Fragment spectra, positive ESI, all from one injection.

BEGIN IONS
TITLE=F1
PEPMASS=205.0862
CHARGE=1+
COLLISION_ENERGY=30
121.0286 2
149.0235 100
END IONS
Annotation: Ion formula C12H13O3+; adduct and structure open. Retention time: 11.2 min.
Peak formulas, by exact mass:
  149.0235: C8H5O3+ (C4H8 lost)

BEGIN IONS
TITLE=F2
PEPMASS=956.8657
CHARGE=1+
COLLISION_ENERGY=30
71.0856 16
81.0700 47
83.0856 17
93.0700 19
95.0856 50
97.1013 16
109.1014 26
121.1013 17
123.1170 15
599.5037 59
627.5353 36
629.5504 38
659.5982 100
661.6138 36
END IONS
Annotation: Lipid: TG 58:4 (C61H110O6, [M+NH4]+). Retention time: 11.3 min.
Peak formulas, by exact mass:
  71.0856: C5H11+
  81.0700: C6H9+
  83.0856: C6H11+
  93.0700: C7H9+
  95.0856: C7H11+
  97.1013: C7H13+
  109.1014: C8H13+
  121.1013: C9H13+
  123.1170: C9H15+
  599.5037: C39H67O4+
  627.5353: C41H71O4+
  629.5504: C41H73O4+
  659.5982: C43H79O4+
  661.6138: C43H81O4+

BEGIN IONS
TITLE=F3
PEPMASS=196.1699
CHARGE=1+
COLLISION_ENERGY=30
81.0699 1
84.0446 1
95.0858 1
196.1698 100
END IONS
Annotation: Ion formula C12H22NO+; adduct and structure open. Retention time: 11.3 min.
Peak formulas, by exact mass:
  81.0699: C6H9+
  84.0446: C4H6NO+
  95.0858: C7H11+
  196.1698: C12H22NO+ (precursor)

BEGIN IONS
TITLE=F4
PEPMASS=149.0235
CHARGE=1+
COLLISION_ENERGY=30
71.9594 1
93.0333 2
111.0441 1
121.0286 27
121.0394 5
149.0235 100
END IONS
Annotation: Ion formula C8H5O3+; adduct and structure open. Retention time: 11.2 min.
Peak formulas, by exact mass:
  93.0333: C6H5O+ (C2O2 lost)
  121.0286: C7H5O2+ (CO lost)
  149.0235: C8H5O3+ (precursor)

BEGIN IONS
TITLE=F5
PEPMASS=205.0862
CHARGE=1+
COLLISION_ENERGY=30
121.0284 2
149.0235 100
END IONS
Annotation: Ion formula C12H13O3+; adduct and structure open. Retention time: 11.3 min.
Peak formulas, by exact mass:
  149.0235: C8H5O3+ (C4H8 lost)

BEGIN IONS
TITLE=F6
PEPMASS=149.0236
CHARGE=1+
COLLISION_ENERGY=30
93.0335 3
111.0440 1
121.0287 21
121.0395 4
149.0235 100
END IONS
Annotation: Ion formula C8H5O3+; adduct and structure open. Retention time: 11.3 min.
Peak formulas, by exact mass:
  93.0335: C6H5O+ (C2O2 lost)
  121.0287: C7H5O2+ (CO lost)
  149.0235: C8H5O3+ (precursor)

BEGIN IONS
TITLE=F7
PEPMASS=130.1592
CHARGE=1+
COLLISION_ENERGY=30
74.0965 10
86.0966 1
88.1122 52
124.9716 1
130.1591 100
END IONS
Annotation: Ion formula C8H20N+; adduct and structure open. Retention time: 11.3 min.
Peak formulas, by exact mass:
  74.0965: C4H12N+ (C4H8 lost)
  88.1122: C5H14N+ (C3H6 lost)
  130.1591: C8H20N+ (precursor)

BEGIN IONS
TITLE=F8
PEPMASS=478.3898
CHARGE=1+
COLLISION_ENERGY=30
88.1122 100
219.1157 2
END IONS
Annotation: Ion formula C29H52NO4+; adduct and structure open. Retention time: 11.3 min.
Peak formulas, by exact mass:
  88.1122: C5H14N+

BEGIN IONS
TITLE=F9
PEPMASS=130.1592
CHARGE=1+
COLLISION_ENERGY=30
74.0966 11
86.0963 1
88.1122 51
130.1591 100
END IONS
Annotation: Ion formula C8H20N+; adduct and structure open. Retention time: 11.2 min.
Peak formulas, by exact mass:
  74.0966: C4H12N+ (C4H8 lost)
  88.1122: C5H14N+ (C3H6 lost)
  130.1591: C8H20N+ (precursor)

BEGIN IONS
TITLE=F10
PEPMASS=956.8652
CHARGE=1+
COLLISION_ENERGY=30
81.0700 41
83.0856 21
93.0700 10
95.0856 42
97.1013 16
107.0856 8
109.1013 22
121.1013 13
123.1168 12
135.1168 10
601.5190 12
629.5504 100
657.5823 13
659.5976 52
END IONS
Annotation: Level 3: TG 58:4 | C61H110O6 | [M+NH4]+. Only the total of carbons and double bonds is known. Retention time: 11.2 min.
Peak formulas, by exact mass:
  81.0700: C6H9+
  83.0856: C6H11+
  93.0700: C7H9+
  95.0856: C7H11+
  97.1013: C7H13+
  107.0856: C8H11+
  109.1013: C8H13+
  121.1013: C9H13+
  123.1168: C9H15+
  135.1168: C10H15+
  601.5190: C39H69O4+
  629.5504: C41H73O4+
  657.5823: C43H77O4+
  659.5976: C43H79O4+

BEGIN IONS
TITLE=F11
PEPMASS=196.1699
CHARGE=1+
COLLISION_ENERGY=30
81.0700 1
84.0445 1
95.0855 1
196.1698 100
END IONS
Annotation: Ion formula C12H22NO+; adduct and structure open. Retention time: 11.2 min.
Peak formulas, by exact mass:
  81.0700: C6H9+
  84.0445: C4H6NO+
  95.0855: C7H11+
  196.1698: C12H22NO+ (precursor)

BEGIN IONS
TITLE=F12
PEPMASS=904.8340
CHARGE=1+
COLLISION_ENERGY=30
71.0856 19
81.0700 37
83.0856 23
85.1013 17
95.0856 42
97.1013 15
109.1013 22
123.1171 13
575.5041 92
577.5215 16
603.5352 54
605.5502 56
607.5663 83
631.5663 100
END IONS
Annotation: triacylglycerol; TG 54:2; C57H106O6; [M+NH4]+. Retention time: 11.2 min.
Peak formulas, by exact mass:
  71.0856: C5H11+
  81.0700: C6H9+
  83.0856: C6H11+
  85.1013: C6H13+
  95.0856: C7H11+
  97.1013: C7H13+
  109.1013: C8H13+
  123.1171: C9H15+
  575.5041: C37H67O4+
  603.5352: C39H71O4+
  605.5502: C39H73O4+
  607.5663: C39H75O4+
  631.5663: C41H75O4+

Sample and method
Organism or sample type: Arabidopsis thaliana
Mass spectrometer: Thermo Q Exactive HF hybrid Orbitrap
Material: plant tissue
Method: lipidomics, CSH C18, positive mode
Data set: Arabidopsis Nit1 knockout metabolomics
